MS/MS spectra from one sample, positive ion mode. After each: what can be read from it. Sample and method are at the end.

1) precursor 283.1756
(133.0862 999) C6H13O3+ (piece *CCOCCOCCO)|(283.1756 311) C12H27O7+ precursor|(177.1125 240) C8H17O4+ (piece *CCOCCOCCOCCO)|(239.1498 70) C10H23O6+|(195.1230 69) C8H19O5+ (piece *OCCOCCOCCOCCO)
-> Hexaethylene glycol, OCCOCCOCCOCCOCCOCCO; C12H26O7, [M+H]+. No standard was run. Estimated probability 0.96. tR 191 s.
Possible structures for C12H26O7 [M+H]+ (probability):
Hexaethylene glycol, OCCOCCOCCOCCOCCOCCO (96%)
something else (4%)

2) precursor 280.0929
(221.0191 999) C5H11NaO6P+|(280.0941 595) C8H20NNaO6P+ precursor|(104.1071 338) C5H14NO+|(128.9539 326)|(263.2382 194)|(245.2274 121)|(109.1013 38)|(156.1388 27)|(98.0721 24)|(151.1475 23)
-> [M+Na]+ of C8H20NO6P: Glycero-3-phosphocholine, C[N+](C)(C)CCOP(=O)([O-])OCC(O)CO, or an isomer much like it. Estimated probability 0.96. tR 201 s.
Possible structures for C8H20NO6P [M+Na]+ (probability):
Glycero-3-phosphocholine, C[N+](C)(C)CCOP(=O)([O-])OCC(O)CO (42%)
beta-glycerylphosphocholine, C[N+](C)(C)CCOP(=O)([O-])OC(CO)CO (15%)
something else (43%)

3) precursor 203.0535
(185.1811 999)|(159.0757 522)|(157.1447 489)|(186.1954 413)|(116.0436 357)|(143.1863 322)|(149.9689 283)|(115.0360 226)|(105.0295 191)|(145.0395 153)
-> No annotation. tR 204 s.

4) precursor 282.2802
(282.2798 999) C18H36NO+ precursor|(247.2427 382) C18H31+|(265.2531 330) C18H33O+|(97.1011 127) C7H13+|(149.1328 110) C11H17+|(114.0914 108) C6H12NO+|(135.1171 105) C10H15+|(111.1169 88) C8H15+|(95.0854 83) C7H11+|(128.1073 83) C7H14NO+
-> [M+H]+ of FA 18:1 amide, C18H35NO; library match, given at the level the spectrum supports. The chain is known only by its carbons and double bonds. tR 207 s.

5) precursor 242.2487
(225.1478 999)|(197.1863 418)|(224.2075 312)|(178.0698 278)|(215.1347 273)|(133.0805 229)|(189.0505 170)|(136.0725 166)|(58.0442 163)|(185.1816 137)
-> Unknown. tR 220 s.

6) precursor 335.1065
(335.1068 999) C16H19N2O4S+ precursor|(217.0648 155) C8H13N2O3S+|(160.0431 143) C6H10NO2S+|(176.0712 80) C10H10NO2+|(220.0434 35) C11H10NO2S+|(289.1014 35) C15H17N2O2S+|(203.0824 22) C11H11N2O2+|(189.0699 22)|(128.0531 21) C6H10NS+|(303.1427 17)
-> Tentative: Penicillin G (C16H18N2O4S, [M+H]+), C(=O)(O)C1N2C(=O)C(N=C(O)Cc3ccccc3)C2SC1(C)C, or a close isomer. tR 227 s.

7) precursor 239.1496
(133.0862 999) C6H13O3+|(239.1496 215) C10H23O6+ precursor|(177.1125 120) C8H17O4+|(195.1234 93) C8H19O5+|(151.0970 80) C6H15O4+|(207.0740 25)|(140.1437 21)|(123.1173 20)
-> [M+H]+ of C10H22O6: pentaethylene glycol, OCCOCCOCCOCCOCCO, or an isomer much like it. Estimated probability 0.93. tR 234 s.
Possible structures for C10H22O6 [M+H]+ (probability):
pentaethylene glycol, OCCOCCOCCOCCOCCO (47%)
something else (53%)

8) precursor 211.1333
(151.1120 999) C10H15O+|(211.1327 673) C12H19O3+ precursor|(193.1227 457) C12H17O2+|(147.1172 306) C11H15+|(175.1121 155) C12H15O+|(165.1278 148) C11H17O+|(123.0807 97) C8H11O+|(153.0912 84) C9H13O2+|(137.0963 79) C9H13O+|(123.1172 70) C9H15+
-> C12H19O3+; most likely C12H18O3 as [M+H]+. No structure assigned. Estimated probability 0.85. tR 255 s.

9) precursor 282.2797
(282.2800 999) C18H36NO+ precursor|(247.2428 353) C18H31+|(265.2533 299) C18H33O+|(97.1012 130) C7H13+|(135.1172 108) C10H15+|(149.1329 101) C11H17+|(114.0915 97) C6H12NO+|(111.1171 92) C8H15+|(95.0855 87) C7H11+|(128.1074 82) C7H14NO+
-> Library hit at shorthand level: FA 18:1 amide | C18H35NO | [M+H]+. Double-bond position and branching are not determined. tR 269 s.

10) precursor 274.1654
(239.1284 999) C13H19O4+|(193.1228 774) C12H17O2+|(221.1178 633) C13H17O3+|(211.1333 576) C12H19O3+|(113.0598 418) C6H9O2+|(111.0806 275) C7H11O+|(257.1389 271) C13H21O5+|(169.1226 207) C10H17O2+|(128.9539 171)|(111.0443 171) C6H7O2+
-> Composition C13H24NO5+; not identified further. Estimated probability 1.00. tR 278 s.

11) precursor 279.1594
(279.1571 999) C16H23O4+ precursor|(149.0601 386) C9H9O2+|(221.1159 223)|(149.0238 192) C8H5O3+|(261.1474 177)|(163.1120 84) C11H15O+|(221.1550 78) C14H21O2+|(125.0960 72) C8H13O+|(123.0806 69) C8H11O+|(111.0442 54) C6H7O2+
-> Composition C16H23O4+; not identified further. Estimated probability 0.99. tR 303 s.

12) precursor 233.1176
(233.1173 999) C14H17O3+ precursor|(187.1123 527) C13H15O+|(205.1228 296) C13H17O2+|(215.1071 287) C14H15O2+|(111.0442 278) C6H7O2+|(149.0601 182) C9H9O2+|(191.1071 76) C12H15O2+|(135.0808 71) C9H11O+|(123.0806 49) C8H11O+|(159.0809 35) C11H11O+
-> C14H17O3+; most likely C14H16O3 as [M+H]+. No structure assigned. Estimated probability 0.70. tR 327 s.

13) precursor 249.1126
(149.0601 999) C9H9O2+|(189.0915 215) C12H13O2+|(249.1127 204) C14H17O4+ precursor|(203.1072 159) C13H15O2+|(175.0759 146) C11H11O2+|(221.1179 128) C13H17O3+|(175.1121 86) C12H15O+|(231.1023 84) C14H15O3+|(121.0286 69) C7H5O2+|(205.0864 49) C12H13O3+
-> Composition C14H17O4+; not identified further. Estimated probability 1.00. tR 336 s.

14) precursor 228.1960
(175.1484 999) C13H19+|(228.1964 746) C13H26NO2+ precursor|(210.1857 740) C13H24NO+|(193.1591 543) C13H21O+|(95.0854 510) C7H11+|(109.1013 490) C8H13+|(211.1698 348) C13H23O2+|(97.1011 192) C7H13+|(133.1016 169) C10H13+|(151.1485 148) C11H19+
-> Composition C13H26NO2+; not identified further. Likely class: Fatty Acyls. Estimated probability 1.00. tR 339 s.

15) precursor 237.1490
(219.1384 999) C14H19O2+|(149.0600 746) C9H9O2+|(116.9681 421)|(195.0365 328)|(237.1480 213) C14H21O3+ precursor|(115.0755 62) C6H11O2+|(163.1483 54) C12H19+|(121.0286 46) C7H5O2+|(134.9788 41)|(219.1765 37)
-> C14H21O3+; most likely C14H20O3 as [M+H]+. No structure assigned. Likely class: Organooxygen compounds. Estimated probability 1.00. tR 369 s.

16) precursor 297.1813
(196.0973 999) C10H14NO3+|(253.1917 466) C14H25N2O2+|(102.0913 437) C5H12NO+|(195.1132 117) C10H15N2O2+|(112.0394 114) C5H6NO2+|(152.1077 61) C9H14NO+|(279.2318 58)|(169.1332 52) C9H17N2O+|(123.1172 47) C9H15+|(223.1304 37)
-> Composition C15H25N2O4+; not identified further. Estimated probability 0.98. tR 373 s.

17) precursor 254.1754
(195.1384 999) C12H19O2+|(254.1757 318) C14H24NO3+ precursor|(180.1023 165) C10H14NO2+|(193.1593 131) C13H21O+|(137.0964 116) C9H13O+|(237.1493 113) C14H21O3+|(177.1280 105) C12H17O+|(219.1386 66) C14H19O2+|(135.0807 66) C9H11O+|(236.1642 52) C14H22NO2+
-> Composition C14H24NO3+; not identified further. Estimated probability 0.99. tR 378 s.

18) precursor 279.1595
(279.1576 999) C16H23O4+ precursor|(149.0602 337) C9H9O2+|(261.1855 133)|(261.1483 118) C16H21O3+|(221.1541 117) C14H21O2+|(149.0241 73) C8H5O3+|(137.0965 72) C9H13O+|(109.1011 69) C8H13+|(123.0810 66) C8H11O+|(203.1436 58) C14H19O+
-> Composition C16H23O4+; not identified further. Estimated probability 1.00. tR 380 s.
Possible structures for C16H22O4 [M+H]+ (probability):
Dibutyl phthalate, CCCCOC(=O)c1ccccc1C(=O)OCCCC (15%)
something else (85%)

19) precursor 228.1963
(175.1485 999) C13H19+|(210.1857 701) C13H24NO+|(228.1964 686) C13H26NO2+ precursor|(193.1591 533) C13H21O+|(95.0854 512) C7H11+|(109.1013 480) C8H13+|(211.1699 265) C13H23O2+|(97.1011 216) C7H13+|(133.1014 162) C10H13+|(151.1485 130) C11H19+
-> Composition C13H26NO2+; not identified further. Likely class: Fatty Acyls. Estimated probability 1.00. tR 393 s.

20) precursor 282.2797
(282.2799 999) C18H36NO+ precursor|(247.2429 340) C18H31+|(265.2533 304) C18H33O+|(97.1012 118) C7H13+|(135.1173 106) C10H15+|(149.1329 94) C11H17+|(114.0915 91) C6H12NO+|(111.1170 89) C8H15+|(128.1074 75) C7H14NO+|(95.0855 75) C7H11+
-> Lipid FA 18:1 amide (C18H35NO, [M+H]+), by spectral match. Double-bond position and branching are not determined. tR 395 s.

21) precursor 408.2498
(361.2368 999) C20H31N3O3+•|(260.1525 975) C15H20N2O2+•|(408.2495 891) C21H34N3O5+ precursor|(292.2026 690) C16H26N3O2+|(291.1948 306) C16H25N3O2+•|(332.2338 263) C19H30N3O2+|(360.2286 138) C20H30N3O3+|(372.2292 79) C21H30N3O3+|(159.0681 49)|(336.1921 47) C17H26N3O4+
-> Level 4: C21H34N3O5+. tR 402 s.

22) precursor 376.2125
(191.1069 999) C12H15O2+|(209.1175 750) C12H17O3+|(100.1120 417)|(135.0806 307) C9H11O+|(161.0964 153) C11H13O+|(277.1910 129)|(320.1971 62)|(302.1870 40)|(173.0968 34)|(358.2525 31)
-> Composition C21H30NO5+; not identified further. Likely class: Benzene and substituted derivatives. Estimated probability 1.00. tR 413 s.

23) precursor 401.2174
(201.1126 999) C10H17O4+|(129.0549 526) C6H9O3+|(111.0442 506) C6H7O2+|(183.1019 365) C10H15O3+|(101.0597 154) C5H9O2+|(255.1597 80) C14H23O4+|(147.0655 66) C6H11O4+|(401.2187 39) C20H33O8+ precursor|(311.1494 22)
-> Composition C20H33O8+; not identified further. Estimated probability 1.00. tR 421 s.

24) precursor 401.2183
(401.2197 999) C20H33O8+ precursor|(201.1126 931) C10H17O4+|(183.1019 472) C10H15O3+|(129.0548 350) C6H9O3+|(111.0442 272) C6H7O2+|(255.1600 268) C14H23O4+|(215.1283 153) C11H19O4+|(187.0976 79) C9H15O4+|(147.0653 63) C6H11O4+|(101.0597 59) C5H9O2+
-> Composition C20H33O8+; not identified further. Likely class: Carboxylic acids and derivatives. Estimated probability 1.00. tR 496 s.

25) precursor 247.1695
(247.1696 999) C16H23O2+ precursor|(191.1070 787) C12H15O2+|(201.1278 160) C14H17O+|(229.1228 72)|(229.1591 67) C16H21O+|(163.1121 60) C11H15O+|(149.0600 57) C9H9O2+|(125.0964 56) C8H13O+|(219.1386 54) C14H19O2+|(177.0914 33) C11H13O2+
-> Composition C16H23O2+; not identified further. Estimated probability 1.00. tR 518 s.

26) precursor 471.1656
(471.1656 999) C25H27O9+ precursor|(149.0237 552) C8H5O3+|(403.1029 380) C20H19O9+|(193.0499 292) C10H9O4+|(217.0864 243) C13H13O3+|(385.0926 212) C20H17O8+|(261.1126 95) C15H17O4+|(341.0663 87) C18H13O7+|(199.0759 71) C13H11O2+|(427.1386 29) C23H23O8+
-> Ion formula probably C25H27O9+. Estimated probability 0.54. tR 521 s.

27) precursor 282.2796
(282.2797 999) C18H36NO+ precursor|(247.2426 423) C18H31+|(265.2530 341) C18H33O+|(97.1011 179) C7H13+|(135.1172 164) C10H15+|(149.1328 144) C11H17+|(114.0915 138) C6H12NO+|(111.1169 133) C8H15+|(95.0854 112) C7H11+|(128.1073 108) C7H14NO+
-> [M+H]+ of FA 18:1 amide, C18H35NO; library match, given at the level the spectrum supports. tR 535 s.

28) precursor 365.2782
(307.2726 999) C17H36N2NaO+|(262.2147 625) C15H29NNaO+|(126.0528 462) C4H9NNaO2+|(365.2785 416) C19H38N2NaO3+ precursor|(240.2328 323) C15H30NO+|(149.0603 29)|(243.0998 22)
-> [M+Na]+ of C19H38N2O3: Lauramidopropyl betaine, CCCCCCCCCCCC(=O)NCCC[N+](C)(C)CC(=O)[O-], or an isomer much like it. Likely class: Carboxylic acids and derivatives. Estimated probability 0.94. tR 551 s.
Possible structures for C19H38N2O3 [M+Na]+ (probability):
Lauramidopropyl betaine, CCCCCCCCCCCC(=O)NCCC[N+](C)(C)CC(=O)[O-] (94%)
something else (6%)

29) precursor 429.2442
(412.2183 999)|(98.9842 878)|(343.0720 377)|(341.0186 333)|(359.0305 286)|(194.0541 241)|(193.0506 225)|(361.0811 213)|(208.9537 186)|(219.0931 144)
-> Unknown. tR 569 s.

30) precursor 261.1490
(215.1436 999) C15H19O+|(243.1386 815) C16H19O2+|(261.1490 725) C16H21O3+ precursor|(201.1279 204) C14H17O+|(187.1122 166) C13H15O+|(139.0757 112)|(205.0864 112) C12H13O3+|(233.1542 105) C15H21O2+|(149.0602 73) C9H9O2+|(173.0966 72) C12H13O+
-> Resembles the [M+H-H2O]+ spectrum of parthenolide (C=C1C(=O)OC2C1CCC(C)=CCCC1(C)OC21, m/z 231.1380); the precursor differs by +CH2O. That gives C16H21O3+. The formula is firmer than the structure. tR 576 s.

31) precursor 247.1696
(247.1697 999) C16H23O2+ precursor|(191.1072 445) C12H15O2+|(135.0808 183) C9H11O+|(229.1593 176) C16H21O+|(149.0965 160) C10H13O+|(149.0601 153) C9H9O2+|(163.1123 124) C11H15O+|(177.0915 116) C11H13O2+|(189.1279 114) C13H17O+|(201.1281 111) C14H17O+
-> Composition C16H23O2+; not identified further. Estimated probability 1.00. tR 578 s.

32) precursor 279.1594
(279.1557 999)|(149.0238 686) C8H5O3+|(233.1176 624) C14H17O3+|(261.2216 510)|(205.1223 417) C13H17O2+|(109.1013 397) C8H13+|(261.1844 380)|(137.0968 319) C9H13O+|(95.0855 287) C7H11+|(151.1122 278) C10H15O+
-> C16H23O4+; most likely C16H22O4 as [M+H]+. No structure assigned. Estimated probability 1.00. tR 579 s.
Possible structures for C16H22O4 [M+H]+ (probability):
Dibutyl phthalate, CCCCOC(=O)c1ccccc1C(=O)OCCCC (20%)
Dibutyl terephthalate, CCCCOC(=O)c1ccc(C(=O)OCCCC)cc1 (7%)
something else (73%)

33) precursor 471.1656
(471.1660 999) C25H27O9+ precursor|(403.1031 494) C20H19O9+|(193.0500 356) C10H9O4+|(427.1398 240) C23H23O8+|(385.0931 187) C20H17O8+|(217.0866 137) C13H13O3+|(149.0237 109) C8H5O3+|(261.1128 81) C15H17O4+|(199.0761 62) C13H11O2+|(401.1245 52) C21H21O8+
-> Ion formula probably C25H27O9+. Estimated probability 0.54. tR 581 s.

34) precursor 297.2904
(297.2908 999) C18H37N2O+ precursor|(140.1438 457) C9H18N+|(99.0918 453) C5H11N2+|(123.1172 94) C9H15+|(155.1548 85) C9H19N2+|(224.2016 39) C14H26NO+|(98.0964 32) C6H12N+|(183.1497 21) C10H19N2O+|(169.1342 21) C9H17N2O+|(158.1542 19) C9H20NO+
-> C18H37N2O+; most likely C18H36N2O as [M+H]+. No structure assigned. Estimated probability 0.86. tR 583 s.
Possible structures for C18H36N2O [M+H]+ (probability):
N-(2,2,6,6-tetramethylpiperidin-4-yl)nonanamide, CCCCCCCCC(=O)NC1CC(C)(C)NC(C)(C)C1 (16%)
CC1(C)CC(OC2CC(C)(C)NC(C)(C)C2)CC(C)(C)N1 (14%)
CC1(C)CCCC(C)(C)N1N1C(C)(C)CC(O)CC1(C)C (10%)
something else (60%)

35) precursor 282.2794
(282.2798 999) C18H36NO+ precursor|(247.2426 367) C18H31+|(265.2531 294) C18H33O+|(97.1011 119) C7H13+|(135.1172 100) C10H15+|(114.0914 100) C6H12NO+|(149.1328 97) C11H17+|(111.1170 93) C8H15+|(95.0854 83) C7H11+|(128.1072 78) C7H14NO+
-> Lipid FA 18:1 amide (C18H35NO, [M+H]+), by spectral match. The chain is known only by its carbons and double bonds. tR 590 s.

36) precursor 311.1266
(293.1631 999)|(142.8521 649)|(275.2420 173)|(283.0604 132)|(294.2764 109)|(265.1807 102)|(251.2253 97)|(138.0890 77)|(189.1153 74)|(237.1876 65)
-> Not annotated. tR 593 s.

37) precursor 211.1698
(211.1698 999) C13H23O2+ precursor|(91.0542 321) C7H7+|(165.1642 195) C12H21+|(123.0807 172) C8H11O+|(141.0914 149) C8H13O2+|(95.0855 129) C7H11+|(109.1013 127) C8H13+|(123.1171 75) C9H15+|(127.0756 65) C7H11O2+|(97.1011 62) C7H13+
-> C13H23O2+; most likely C13H22O2 as [M+H]+. No structure assigned. Estimated probability 0.97. tR 617 s.
Possible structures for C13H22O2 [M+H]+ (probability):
2-heptyl-3,4-dimethyl-2H-furan-5-one, CCCCCCCC1OC(=O)C(C)=C1C (18%)
5-methyl-3-(5-methylheptyl)furan-2(5H)-one, CCC(C)CCCCC1=CC(C)OC1=O (7%)
something else (75%)

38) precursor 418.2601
(191.1070 999) C12H15O2+|(209.1175 684) C12H17O3+|(201.1125 266) C10H17O4+|(135.0808 220) C9H11O+|(161.0968 69) C11H13O+|(251.1645 67) C15H23O3+|(129.0544 64) C6H9O3+|(183.1021 61) C10H15O3+|(173.0959 57) C12H13O+|(111.0442 53) C6H7O2+
-> C24H36NO5+; most likely C24H32O5 as [M+NH4]+. No structure assigned. Estimated probability 0.96. tR 620 s.
Possible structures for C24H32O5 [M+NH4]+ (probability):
CC(C)OCC(O)COc1ccc(C(C)(C)c2ccc(OCC3CO3)cc2)cc1 (in silico) (17%)
CCCOCC(O)COc1ccc(C(C)(C)c2ccc(OCC3CO3)cc2)cc1 (15%)
something else (68%)

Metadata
Source: Homo sapiens
Mass spectrometer: LTQ Orbitrap Velos
Run details: material: Calu-3 2B4 cells; treatment: icMERS-CoV infection; method: lipidomics, positive mode; time: 0 hours
Dataset: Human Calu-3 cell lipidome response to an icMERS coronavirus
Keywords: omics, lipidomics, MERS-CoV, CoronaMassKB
